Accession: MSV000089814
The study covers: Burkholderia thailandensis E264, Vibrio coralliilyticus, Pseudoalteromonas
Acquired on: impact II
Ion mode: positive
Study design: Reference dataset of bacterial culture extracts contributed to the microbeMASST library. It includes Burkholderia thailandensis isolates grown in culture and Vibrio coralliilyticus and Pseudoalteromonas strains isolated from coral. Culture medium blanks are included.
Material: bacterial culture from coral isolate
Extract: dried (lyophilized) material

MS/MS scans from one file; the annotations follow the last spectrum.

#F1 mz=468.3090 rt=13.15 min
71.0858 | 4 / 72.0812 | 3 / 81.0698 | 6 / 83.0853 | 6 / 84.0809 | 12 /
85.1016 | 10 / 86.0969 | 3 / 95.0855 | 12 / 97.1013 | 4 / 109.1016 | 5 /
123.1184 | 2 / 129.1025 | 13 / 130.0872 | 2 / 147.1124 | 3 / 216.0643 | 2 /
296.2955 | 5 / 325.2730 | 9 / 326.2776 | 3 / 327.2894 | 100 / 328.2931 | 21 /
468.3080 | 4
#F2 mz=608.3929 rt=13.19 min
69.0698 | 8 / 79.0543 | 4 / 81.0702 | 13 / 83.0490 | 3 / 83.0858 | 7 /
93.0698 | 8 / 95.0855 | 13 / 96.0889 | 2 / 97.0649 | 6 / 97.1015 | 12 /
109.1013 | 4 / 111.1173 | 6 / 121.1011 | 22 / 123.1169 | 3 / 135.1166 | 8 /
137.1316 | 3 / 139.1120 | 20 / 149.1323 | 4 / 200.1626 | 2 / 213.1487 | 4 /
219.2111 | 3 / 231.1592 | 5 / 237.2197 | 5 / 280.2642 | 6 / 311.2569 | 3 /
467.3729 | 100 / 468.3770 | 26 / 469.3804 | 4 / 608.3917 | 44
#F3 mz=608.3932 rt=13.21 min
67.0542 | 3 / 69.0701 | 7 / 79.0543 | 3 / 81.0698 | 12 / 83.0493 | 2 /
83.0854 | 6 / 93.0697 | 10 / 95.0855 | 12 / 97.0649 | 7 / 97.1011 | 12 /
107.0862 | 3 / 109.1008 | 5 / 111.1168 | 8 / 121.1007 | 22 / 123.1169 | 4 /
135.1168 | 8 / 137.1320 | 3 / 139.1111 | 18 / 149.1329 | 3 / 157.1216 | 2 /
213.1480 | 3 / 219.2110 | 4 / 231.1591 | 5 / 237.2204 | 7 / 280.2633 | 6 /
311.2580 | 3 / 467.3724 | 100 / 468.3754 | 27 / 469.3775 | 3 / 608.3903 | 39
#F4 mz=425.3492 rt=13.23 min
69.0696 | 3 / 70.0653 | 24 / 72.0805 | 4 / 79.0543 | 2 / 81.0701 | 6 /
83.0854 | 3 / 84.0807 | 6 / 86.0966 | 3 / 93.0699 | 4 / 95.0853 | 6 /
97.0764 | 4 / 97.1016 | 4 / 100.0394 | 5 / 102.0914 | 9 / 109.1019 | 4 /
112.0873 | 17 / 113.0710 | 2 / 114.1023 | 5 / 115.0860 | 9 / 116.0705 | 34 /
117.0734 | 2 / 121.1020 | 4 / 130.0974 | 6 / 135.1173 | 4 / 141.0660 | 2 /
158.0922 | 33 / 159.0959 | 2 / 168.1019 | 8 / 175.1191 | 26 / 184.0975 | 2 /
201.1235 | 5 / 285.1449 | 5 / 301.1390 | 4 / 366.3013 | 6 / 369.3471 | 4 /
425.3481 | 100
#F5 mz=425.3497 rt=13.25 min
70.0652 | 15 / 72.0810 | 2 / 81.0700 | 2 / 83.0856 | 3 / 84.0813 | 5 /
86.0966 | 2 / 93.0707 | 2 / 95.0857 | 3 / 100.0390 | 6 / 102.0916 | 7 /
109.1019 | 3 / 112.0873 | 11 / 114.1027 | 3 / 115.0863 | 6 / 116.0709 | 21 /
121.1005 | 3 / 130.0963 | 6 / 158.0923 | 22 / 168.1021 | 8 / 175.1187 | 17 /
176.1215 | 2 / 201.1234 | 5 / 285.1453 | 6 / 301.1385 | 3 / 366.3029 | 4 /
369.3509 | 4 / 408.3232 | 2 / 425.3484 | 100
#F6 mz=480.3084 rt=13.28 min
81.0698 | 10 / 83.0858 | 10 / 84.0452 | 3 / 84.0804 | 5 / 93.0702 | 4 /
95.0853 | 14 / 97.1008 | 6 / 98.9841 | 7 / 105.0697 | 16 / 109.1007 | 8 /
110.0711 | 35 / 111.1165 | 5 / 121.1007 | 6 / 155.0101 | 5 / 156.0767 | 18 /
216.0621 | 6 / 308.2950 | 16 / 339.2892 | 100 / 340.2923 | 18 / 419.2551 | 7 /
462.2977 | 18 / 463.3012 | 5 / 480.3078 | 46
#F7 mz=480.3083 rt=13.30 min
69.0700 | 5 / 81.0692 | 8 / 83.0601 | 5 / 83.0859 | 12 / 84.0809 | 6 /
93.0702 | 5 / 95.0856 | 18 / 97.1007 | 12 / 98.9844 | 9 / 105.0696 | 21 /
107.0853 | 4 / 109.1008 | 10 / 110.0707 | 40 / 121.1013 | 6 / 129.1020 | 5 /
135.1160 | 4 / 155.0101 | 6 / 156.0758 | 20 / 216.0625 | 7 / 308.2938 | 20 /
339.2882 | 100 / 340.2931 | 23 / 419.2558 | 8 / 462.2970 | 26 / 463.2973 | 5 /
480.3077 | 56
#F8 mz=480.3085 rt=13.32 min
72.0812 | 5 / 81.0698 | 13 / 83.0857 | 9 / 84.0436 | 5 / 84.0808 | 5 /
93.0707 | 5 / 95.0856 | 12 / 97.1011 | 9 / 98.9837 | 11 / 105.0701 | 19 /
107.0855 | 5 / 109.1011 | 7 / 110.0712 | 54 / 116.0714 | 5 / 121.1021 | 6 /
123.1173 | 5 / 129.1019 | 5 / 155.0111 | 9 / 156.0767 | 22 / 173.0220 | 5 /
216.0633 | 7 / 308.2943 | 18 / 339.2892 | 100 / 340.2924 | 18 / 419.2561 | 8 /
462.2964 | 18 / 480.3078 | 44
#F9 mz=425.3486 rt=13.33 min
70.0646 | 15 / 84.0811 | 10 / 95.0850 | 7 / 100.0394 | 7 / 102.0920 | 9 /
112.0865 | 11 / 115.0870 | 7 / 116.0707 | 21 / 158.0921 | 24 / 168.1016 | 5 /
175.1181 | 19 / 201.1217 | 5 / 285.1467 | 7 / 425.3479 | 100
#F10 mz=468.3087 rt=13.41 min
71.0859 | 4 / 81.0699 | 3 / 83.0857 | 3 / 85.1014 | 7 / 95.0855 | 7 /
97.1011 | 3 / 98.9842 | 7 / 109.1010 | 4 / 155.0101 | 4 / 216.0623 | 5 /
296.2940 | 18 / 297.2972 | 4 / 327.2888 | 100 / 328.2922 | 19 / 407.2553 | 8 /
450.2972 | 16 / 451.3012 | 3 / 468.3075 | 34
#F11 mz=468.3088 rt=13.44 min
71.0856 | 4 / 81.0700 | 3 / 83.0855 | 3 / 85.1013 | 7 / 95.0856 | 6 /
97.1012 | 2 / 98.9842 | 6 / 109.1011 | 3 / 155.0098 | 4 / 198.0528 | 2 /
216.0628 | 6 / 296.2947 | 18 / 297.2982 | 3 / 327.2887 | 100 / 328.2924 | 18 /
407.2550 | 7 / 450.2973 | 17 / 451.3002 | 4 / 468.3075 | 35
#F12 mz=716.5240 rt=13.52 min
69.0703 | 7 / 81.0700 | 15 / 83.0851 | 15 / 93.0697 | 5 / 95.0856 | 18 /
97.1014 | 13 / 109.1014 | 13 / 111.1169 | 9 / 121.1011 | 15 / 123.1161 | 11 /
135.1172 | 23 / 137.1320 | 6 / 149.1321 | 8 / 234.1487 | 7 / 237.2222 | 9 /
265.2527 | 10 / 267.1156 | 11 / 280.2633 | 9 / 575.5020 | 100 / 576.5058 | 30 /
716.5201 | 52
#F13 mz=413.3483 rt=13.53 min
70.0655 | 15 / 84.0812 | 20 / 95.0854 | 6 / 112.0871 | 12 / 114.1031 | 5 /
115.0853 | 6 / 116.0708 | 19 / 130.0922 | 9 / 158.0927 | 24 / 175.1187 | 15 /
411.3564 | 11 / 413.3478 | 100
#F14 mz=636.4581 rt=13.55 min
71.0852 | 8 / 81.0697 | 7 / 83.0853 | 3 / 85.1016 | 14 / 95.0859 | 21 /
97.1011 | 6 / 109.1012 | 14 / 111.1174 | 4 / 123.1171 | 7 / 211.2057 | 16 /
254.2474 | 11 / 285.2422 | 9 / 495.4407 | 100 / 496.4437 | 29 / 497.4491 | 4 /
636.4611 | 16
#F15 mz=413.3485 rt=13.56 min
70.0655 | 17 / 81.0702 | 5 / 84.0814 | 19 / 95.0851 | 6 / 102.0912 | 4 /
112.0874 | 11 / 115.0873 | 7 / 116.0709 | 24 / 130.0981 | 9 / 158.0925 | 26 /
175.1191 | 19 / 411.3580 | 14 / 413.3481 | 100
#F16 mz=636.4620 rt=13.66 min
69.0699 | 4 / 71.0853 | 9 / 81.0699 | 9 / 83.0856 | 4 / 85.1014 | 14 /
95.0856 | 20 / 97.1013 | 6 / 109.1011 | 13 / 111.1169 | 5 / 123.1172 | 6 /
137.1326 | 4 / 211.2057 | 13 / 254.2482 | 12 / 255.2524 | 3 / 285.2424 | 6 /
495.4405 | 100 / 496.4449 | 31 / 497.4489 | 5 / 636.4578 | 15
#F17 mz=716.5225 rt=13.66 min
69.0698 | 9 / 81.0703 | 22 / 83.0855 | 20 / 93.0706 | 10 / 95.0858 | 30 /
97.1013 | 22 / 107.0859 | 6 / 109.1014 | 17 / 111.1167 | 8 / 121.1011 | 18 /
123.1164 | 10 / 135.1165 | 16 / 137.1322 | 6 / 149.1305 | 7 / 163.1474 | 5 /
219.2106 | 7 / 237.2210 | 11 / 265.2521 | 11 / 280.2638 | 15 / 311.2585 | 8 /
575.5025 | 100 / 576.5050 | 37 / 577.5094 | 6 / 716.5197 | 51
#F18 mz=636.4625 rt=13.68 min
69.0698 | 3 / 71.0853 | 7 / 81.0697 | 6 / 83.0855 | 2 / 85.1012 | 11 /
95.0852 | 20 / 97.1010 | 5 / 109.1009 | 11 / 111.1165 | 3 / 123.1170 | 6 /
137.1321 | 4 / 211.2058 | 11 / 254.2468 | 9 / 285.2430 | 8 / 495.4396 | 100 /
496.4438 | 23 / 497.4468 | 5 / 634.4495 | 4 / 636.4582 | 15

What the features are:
F1 (468.3090): lysophosphatidylethanolamine; LPE 17:0; C22H46NO7P; [M+H]+.
Fragment ions: 71.0858 C5H11+ | 81.0698 C6H9+ | 83.0853 C6H11+ | 84.0809 C5H10N+ | 85.1016 C6H13+ | 95.0855 C7H11+ | 109.1016 C8H13+ | 296.2955 C19H38NO+ | 325.2730 C20H37O3+ | 327.2894 C20H39O3+ | 468.3080 precursor
F2 (608.3929): The ion is C30H59NO9P+. (p = 0.95).
Fragment ions: 69.0698 C5H9+ | 81.0702 C6H9+ | 83.0858 C6H11+ | 93.0698 C7H9+ | 95.0855 C7H11+ | 97.0649 C6H9O+ | 97.1015 C7H13+ | 109.1013 C8H13+ | 111.1173 C8H15+ | 121.1011 C9H13+ | 135.1166 C10H15+ | 139.1120 C9H15O+ | 213.1487 C12H21O3+ | 231.1592 C12H23O4+ | 280.2642 C18H34NO+ | 467.3729 C28H51O5+ | 608.3917 precursor
F3 (608.3932): The ion is C30H59NO9P+. Likely class: Glycerophospholipids. (p = 0.95).
Fragment ions: 69.0701 C5H9+ | 81.0698 C6H9+ | 83.0854 C6H11+ | 93.0697 C7H9+ | 95.0855 C7H11+ | 97.0649 C6H9O+ | 97.1011 C7H13+ | 109.1008 C8H13+ | 111.1168 C8H15+ | 121.1007 C9H13+ | 135.1168 C10H15+ | 139.1111 C9H15O+ | 231.1591 C12H23O4+ | 237.2204 C16H29O+ | 280.2633 C18H34NO+ | 467.3724 C28H51O5+ | 608.3903 precursor
F4 (425.3492): C23H45N4O3+; most likely C23H44N4O3 as [M+H]+. No structure assigned. Likely class: Carboxylic acids and derivatives. (p = 0.96).
Fragment ions: 69.0696 C5H9+ | 70.0653 C4H8N+ | 72.0805 C4H10N+ | 79.0543 C6H7+ | 81.0701 C6H9+ | 83.0854 C6H11+ | 84.0807 C5H10N+ | 86.0966 C5H12N+ | 93.0699 C7H9+ | 95.0853 C7H11+ | 97.0764 C5H9N2+ | 97.1016 C7H13+ | 100.0394 C4H6NO2+ | 102.0914 C5H12NO+ | 109.1019 C8H13+ | 112.0873 C5H10N3+ | 113.0710 C5H9N2O+ | 114.1023 C5H12N3+ | 115.0860 C5H11N2O+ | 116.0705 C5H10NO2+ | 121.1020 C9H13+ | 130.0974 C5H12N3O+ | 135.1173 C10H15+ | 141.0660 C6H9N2O2+ | 158.0922 C6H12N3O2+ | 168.1019 C9H14NO2+ | 175.1191 C6H15N4O2+ | 184.0975 C9H14NO3+ | 201.1235 C9H17N2O3+ | 366.3013 C22H40NO3+ | 369.3471 C22H45N2O2+ | 425.3481 precursor
F5 (425.3497): C23H45N4O3+; most likely C23H44N4O3 as [M+H]+. No structure assigned. (p = 0.95).
Fragment ions: 70.0652 C4H8N+ | 72.0810 C4H10N+ | 81.0700 C6H9+ | 83.0856 C6H11+ | 84.0813 C5H10N+ | 86.0966 C5H12N+ | 93.0707 C7H9+ | 95.0857 C7H11+ | 100.0390 C4H6NO2+ | 102.0916 C5H12NO+ | 109.1019 C8H13+ | 112.0873 C5H10N3+ | 114.1027 C5H12N3+ | 115.0863 C5H11N2O+ | 116.0709 C5H10NO2+ | 121.1005 C9H13+ | 158.0923 C6H12N3O2+ | 168.1021 C9H14NO2+ | 175.1187 C6H15N4O2+ | 201.1234 C9H17N2O3+ | 408.3232 C23H42N3O3+ | 425.3484 precursor
F6 (480.3084): Level 3: LPE 18:1 | C23H46NO7P | [M+H]+. The chain is known only by its carbons and double bonds.
Fragment ions: 81.0698 C6H9+ | 83.0858 C6H11+ | 84.0804 C5H10N+ | 95.0853 C7H11+ | 97.1008 C7H13+ | 98.9841 H4O4P+ | 105.0697 C8H9+ | 109.1007 C8H13+ | 111.1165 C8H15+ | 121.1007 C9H13+ | 155.0101 C3H8O5P+ | 216.0621 C5H15NO6P+ | 308.2950 C20H38NO+ | 339.2892 C21H39O3+ | 419.2551 C21H40O6P+ | 462.2977 C23H45NO6P+ | 480.3078 precursor
F7 (480.3083): lysophosphatidylethanolamine; LPE 18:1; C23H46NO7P; [M+H]+.
Fragment ions: 69.0700 C5H9+ | 81.0692 C6H9+ | 83.0859 C6H11+ | 84.0809 C5H10N+ | 93.0702 C7H9+ | 95.0856 C7H11+ | 97.1007 C7H13+ | 98.9844 H4O4P+ | 105.0696 C8H9+ | 109.1008 C8H13+ | 121.1013 C9H13+ | 135.1160 C10H15+ | 155.0101 C3H8O5P+ | 216.0625 C5H15NO6P+ | 308.2938 C20H38NO+ | 339.2882 C21H39O3+ | 419.2558 C21H40O6P+ | 462.2970 C23H45NO6P+ | 480.3077 precursor
F8 (480.3085): [M+H]+ of LPE 18:1, C23H46NO7P (rule-based lipid annotation).
Fragment ions: 72.0812 C4H10N+ | 81.0698 C6H9+ | 83.0857 C6H11+ | 84.0436 C4H6NO+ | 84.0808 C5H10N+ | 93.0707 C7H9+ | 95.0856 C7H11+ | 97.1011 C7H13+ | 98.9837 H4O4P+ | 105.0701 C8H9+ | 107.0855 C8H11+ | 109.1011 C8H13+ | 116.0714 C5H10NO2+ | 123.1173 C9H15+ | 155.0111 C3H8O5P+ | 216.0633 C5H15NO6P+ | 308.2943 C20H38NO+ | 339.2892 C21H39O3+ | 419.2561 C21H40O6P+ | 462.2964 C23H45NO6P+ | 480.3078 precursor
F9 (425.3486): C23H45N4O3+; most likely C23H44N4O3 as [M+H]+. No structure assigned. Likely class: Carboxylic acids and derivatives.
Fragment ions: 70.0646 C4H8N+ | 84.0811 C5H10N+ | 95.0850 C7H11+ | 100.0394 C4H6NO2+ | 102.0920 C5H12NO+ | 112.0865 C5H10N3+ | 115.0870 C5H11N2O+ | 116.0707 C5H10NO2+ | 158.0921 C6H12N3O2+ | 168.1016 C9H14NO2+ | 175.1181 C6H15N4O2+ | 425.3479 precursor
F10 (468.3087): Fragments are those of a lysophosphatidylethanolamine. Mass fits LPE 17:0, C22H46NO7P, as [M+H]+.
Fragment ions: 71.0859 C5H11+ | 85.1014 C6H13+ | 95.0855 C7H11+ | 98.9842 H4O4P+ | 216.0623 C5H15NO6P+ | 296.2940 C19H38NO+ | 327.2888 C20H39O3+ | 407.2553 C20H40O6P+ | 450.2972 C22H45NO6P+ | 468.3075 precursor
F11 (468.3088): [M+H]+ of LPE 17:0, C22H46NO7P (rule-based lipid annotation). Branching and the place of the chain on the backbone are not determined.
Fragment ions: 85.1013 C6H13+ | 95.0856 C7H11+ | 98.9842 H4O4P+ | 155.0098 C3H8O5P+ | 216.0628 C5H15NO6P+ | 296.2947 C19H38NO+ | 327.2887 C20H39O3+ | 407.2550 C20H40O6P+ | 450.2973 C22H45NO6P+ | 468.3075 precursor
F12 (716.5240): Fragments are those of a phosphatidylethanolamine. Mass fits PE 34:2, C39H74NO8P, as [M+H]+.
Fragment ions: 69.0703 C5H9+ | 81.0700 C6H9+ | 83.0851 C6H11+ | 93.0697 C7H9+ | 95.0856 C7H11+ | 97.1014 C7H13+ | 109.1014 C8H13+ | 111.1169 C8H15+ | 121.1011 C9H13+ | 123.1161 C9H15+ | 135.1172 C10H15+ | 137.1320 C10H17+ | 149.1321 C11H17+ | 234.1487 C14H20NO2+ | 237.2222 C16H29O+ | 265.2527 C18H33O+ | 280.2633 C18H34NO+ | 575.5020 C37H67O4+ | 716.5201 precursor
F13 (413.3483): [M+H]+ of C22H44N4O3. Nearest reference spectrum C16:0 N-Acyl Arginine, CCCCCCCCCCCCCCCC(=O)NC(CCCNC(=N)N)C(=O)O; the fit is partial, so an isomer is as likely. Chain, branch and double-bond positions are not determined.
Fragment ions: 70.0655 C4H8N+ | 95.0854 C7H11+ | 112.0871 C5H10N3+ | 114.1031 C5H12N3+ | 116.0708 C5H10NO2+ | 158.0927 C6H12N3O2+ | 175.1187 C6H15N4O2+ | 413.3478 precursor
F14 (636.4581): [M+H]+ of PE 28:0, C33H66NO8P (rule-based lipid annotation).
Fragment ions: 71.0852 C5H11+ | 81.0697 C6H9+ | 85.1016 C6H13+ | 95.0859 C7H11+ | 97.1011 C7H13+ | 109.1012 C8H13+ | 111.1174 C8H15+ | 123.1171 C9H15+ | 211.2057 C14H27O+ | 254.2474 C16H32NO+ | 285.2422 C17H33O3+ | 495.4407 C31H59O4+ | 636.4611 precursor
F15 (413.3485): C22H44N4O3, [M+H]+: C16:0 N-Acyl Arginine or an isomer (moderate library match). CCCCCCCCCCCCCCCC(=O)NC(CCCNC(=N)N)C(=O)O The spectrum does not place double bonds or branches.
Fragment ions: 70.0655 C4H8N+ | 81.0702 C6H9+ | 95.0851 C7H11+ | 112.0874 C5H10N3+ | 115.0873 C5H11N2O+ | 116.0709 C5H10NO2+ | 130.0981 C5H12N3O+ | 158.0925 C6H12N3O2+ | 175.1191 C6H15N4O2+ | 413.3481 precursor
F16 (636.4620): Level 3: PE 28:0 | C33H66NO8P | [M+H]+.
Fragment ions: 71.0853 C5H11+ | 81.0699 C6H9+ | 83.0856 C6H11+ | 85.1014 C6H13+ | 95.0856 C7H11+ | 97.1013 C7H13+ | 109.1011 C8H13+ | 111.1169 C8H15+ | 123.1172 C9H15+ | 211.2057 C14H27O+ | 254.2482 C16H32NO+ | 285.2424 C17H33O3+ | 495.4405 C31H59O4+ | 636.4578 precursor
F17 (716.5225): Lipid: PE 34:2 (C39H74NO8P, [M+H]+).
Fragment ions: 69.0698 C5H9+ | 81.0703 C6H9+ | 83.0855 C6H11+ | 93.0706 C7H9+ | 95.0858 C7H11+ | 97.1013 C7H13+ | 107.0859 C8H11+ | 109.1014 C8H13+ | 111.1167 C8H15+ | 121.1011 C9H13+ | 123.1164 C9H15+ | 135.1165 C10H15+ | 137.1322 C10H17+ | 163.1474 C12H19+ | 219.2106 C16H27+ | 237.2210 C16H29O+ | 265.2521 C18H33O+ | 280.2638 C18H34NO+ | 311.2585 C19H35O3+ | 575.5025 C37H67O4+ | 716.5197 precursor
F18 (636.4625): [M+H]+ of PE 28:0, C33H66NO8P (rule-based lipid annotation).
Fragment ions: 71.0853 C5H11+ | 81.0697 C6H9+ | 85.1012 C6H13+ | 95.0852 C7H11+ | 97.1010 C7H13+ | 109.1009 C8H13+ | 123.1170 C9H15+ | 211.2058 C14H27O+ | 254.2468 C16H32NO+ | 285.2430 C17H33O3+ | 495.4396 C31H59O4+ | 636.4582 precursor
